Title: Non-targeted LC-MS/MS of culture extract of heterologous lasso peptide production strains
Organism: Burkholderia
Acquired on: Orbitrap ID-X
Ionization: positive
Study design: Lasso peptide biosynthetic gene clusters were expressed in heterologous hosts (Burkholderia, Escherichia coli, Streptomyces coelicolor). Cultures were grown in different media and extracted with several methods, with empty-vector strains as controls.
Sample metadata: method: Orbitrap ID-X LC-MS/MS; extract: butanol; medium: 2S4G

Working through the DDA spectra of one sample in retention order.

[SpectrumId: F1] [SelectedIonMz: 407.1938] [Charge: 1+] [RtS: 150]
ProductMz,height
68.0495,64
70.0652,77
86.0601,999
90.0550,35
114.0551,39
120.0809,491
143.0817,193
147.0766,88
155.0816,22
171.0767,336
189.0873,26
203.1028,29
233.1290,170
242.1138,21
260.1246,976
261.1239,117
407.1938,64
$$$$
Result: Likely formula C19H26N4O6 ([M+H]+, ion C19H27N4O6+). Estimated probability 1.00.
Ranked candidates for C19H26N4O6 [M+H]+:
- CC(NC(=O)CNC(=O)C1CC(O)CN1C(=O)C(N)Cc1ccccc1)C(=O)O (in silico) 20%
- other 80%
Annotated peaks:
- 407.1938 C19H27N4O6+ precursor
- 261.1239 C14H17N2O3+
- 260.1246 C10H18N3O5+
- 233.1290 C13H17N2O2+
- 171.0767 C7H11N2O3+
- 147.0766 C5H11N2O3+
- 143.0817 C6H11N2O2+
- 120.0809 C8H10N+
- 86.0601 C4H8NO+
- 70.0652 C4H8N+
- 68.0495 C4H6N+

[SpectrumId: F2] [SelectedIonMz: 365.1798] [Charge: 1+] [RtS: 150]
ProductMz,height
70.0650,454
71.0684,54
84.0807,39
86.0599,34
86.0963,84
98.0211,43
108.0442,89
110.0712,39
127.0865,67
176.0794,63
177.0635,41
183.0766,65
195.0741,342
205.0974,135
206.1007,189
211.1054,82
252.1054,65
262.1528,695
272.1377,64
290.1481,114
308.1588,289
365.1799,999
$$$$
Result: Likely formula C15H26N4O5 ([M+Na]+, ion C15H26N4NaO5+). Estimated probability 1.00.
Annotated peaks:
- 365.1799 C15H26N4NaO5+ precursor
- 308.1588 C13H23N3NaO4+
- 290.1481 C13H21N3NaO3+
- 272.1377 C13H19N3NaO2+
- 262.1528 C12H21N3NaO2+
- 211.1054 C8H16N2NaO3+
- 205.0974 C11H13N2O2+
- 195.0741 C7H12N2NaO3+
- 183.0766 C8H11N2O3+
- 177.0635 C7H10N2NaO2+
- 176.0794 C7H11N3NaO+
- 127.0865 C6H11N2O+
- 110.0712 C5H8N3+
- 108.0442 C6H6NO+
- 98.0211 C2H5NNaO2+
- 86.0963 C5H12N+
- 86.0599 C4H8NO+
- 84.0807 C5H10N+
- 70.0650 C4H8N+

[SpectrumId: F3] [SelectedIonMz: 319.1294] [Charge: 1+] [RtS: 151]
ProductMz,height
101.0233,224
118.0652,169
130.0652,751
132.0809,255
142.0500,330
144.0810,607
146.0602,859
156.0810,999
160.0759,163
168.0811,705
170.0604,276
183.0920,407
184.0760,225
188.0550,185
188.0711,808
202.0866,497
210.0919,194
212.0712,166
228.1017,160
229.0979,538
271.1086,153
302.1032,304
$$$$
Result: Likely formula C16H18N2O5 ([M+H]+, ion C16H19N2O5+). Estimated probability 0.94.
Annotated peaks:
- 302.1032 C16H16NO5+
- 271.1086 C15H15N2O3+
- 229.0979 C13H13N2O2+
- 228.1017 C14H14NO2+
- 212.0712 C13H10NO2+
- 210.0919 C14H12NO+
- 202.0866 C12H12NO2+
- 188.0711 C11H10NO2+
- 188.0550 C7H10NO5+
- 184.0760 C12H10NO+
- 183.0920 C12H11N2+
- 170.0604 C11H8NO+
- 168.0811 C12H10N+
- 160.0759 C10H10NO+
- 156.0810 C11H10N+
- 146.0602 C9H8NO+
- 144.0810 C10H10N+
- 142.0500 C6H8NO3+
- 132.0809 C9H10N+
- 130.0652 C9H8N+
- 118.0652 C8H8N+
- 101.0233 C4H5O3+
